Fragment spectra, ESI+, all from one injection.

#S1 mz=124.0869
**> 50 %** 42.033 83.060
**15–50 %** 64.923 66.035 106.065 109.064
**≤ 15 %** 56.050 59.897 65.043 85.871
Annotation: Assigned ions: 83.060 C4H7N2+, 42.033 C2H4N+. The ion is C6H10N3+. Estimated probability 0.96. tR 54 s.

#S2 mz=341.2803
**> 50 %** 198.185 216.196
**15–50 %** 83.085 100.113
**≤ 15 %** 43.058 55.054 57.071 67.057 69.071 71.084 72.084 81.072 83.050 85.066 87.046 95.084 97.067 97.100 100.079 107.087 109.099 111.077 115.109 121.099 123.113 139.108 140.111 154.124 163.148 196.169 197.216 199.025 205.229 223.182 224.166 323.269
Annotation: Losses: H2O (water) to 323.269. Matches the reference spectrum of CUDA (internal standard). Formula C19H36N2O3, ion [M+H]+, structure O=C(O)CCCCCCCCCCCNC(=O)NC1CCCCC1. Branching and double-bond position are not determined by this spectrum. Compound class: Lipids and lipid-like molecules / Fatty Acyls. tR 52 s.

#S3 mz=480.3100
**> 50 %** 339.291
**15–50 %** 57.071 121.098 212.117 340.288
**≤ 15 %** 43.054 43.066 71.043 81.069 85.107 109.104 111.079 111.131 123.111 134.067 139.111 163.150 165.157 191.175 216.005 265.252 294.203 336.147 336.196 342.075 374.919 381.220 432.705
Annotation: Fragment formulas: 265.252 C18H33O+, 81.069 C6H9+. Fragments are those of a lysophosphatidylethanolamine. Mass fits LPE 18:1, C23H46NO7P, as [M+H]+. tR 100 s.

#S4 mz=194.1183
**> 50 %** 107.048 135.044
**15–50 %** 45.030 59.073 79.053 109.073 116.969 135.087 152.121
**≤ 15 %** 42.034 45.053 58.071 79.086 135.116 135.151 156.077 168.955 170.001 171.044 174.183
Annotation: Main product ions: 135.116 C10H15+, 135.044 C8H7O2+, 107.048 C7H7O+, 79.053 C6H7+, 42.034 C2H4N+. The ion is C11H16NO2+. Estimated probability 0.95. tR 43 s.

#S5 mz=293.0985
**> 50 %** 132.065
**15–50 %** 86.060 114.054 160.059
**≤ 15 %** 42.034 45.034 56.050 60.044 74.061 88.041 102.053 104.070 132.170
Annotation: Assigned ions: 132.065 C5H10NO3+, 114.054 C5H8NO2+, 86.060 C4H8NO+. [M+H]+ of EDTA (C10H16N2O8); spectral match. O=C(O)CN(CCN(CC(=O)O)CC(=O)O)CC(=O)O. tR 30 s.

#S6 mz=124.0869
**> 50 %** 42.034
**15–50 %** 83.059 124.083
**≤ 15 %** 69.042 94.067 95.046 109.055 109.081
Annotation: The ion is C6H10N3+. Likely class: Organonitrogen compounds. Estimated probability 0.99. tR 21 s.

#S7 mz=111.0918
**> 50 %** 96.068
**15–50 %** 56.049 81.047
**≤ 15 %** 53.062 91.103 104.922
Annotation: The ion is C6H11N2+. Likely class: Azoles. Estimated probability 1.00. tR 75 s.

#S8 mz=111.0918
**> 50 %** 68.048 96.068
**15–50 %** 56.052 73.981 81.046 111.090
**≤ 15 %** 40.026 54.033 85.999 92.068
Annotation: Fragments: 81.046 C4H5N2+, 54.033 C3H4N+. The ion is C6H11N2+. Estimated probability 1.00. tR 7 s.

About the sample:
Species: Mus musculus
Sample metadata: method: Q-TOF positive mode, MS/MS, CSH column
Dataset: Metabolomics Workbench ST000321 - GNPS - Effects of LGG on current drinkers gut metabolism
Accession: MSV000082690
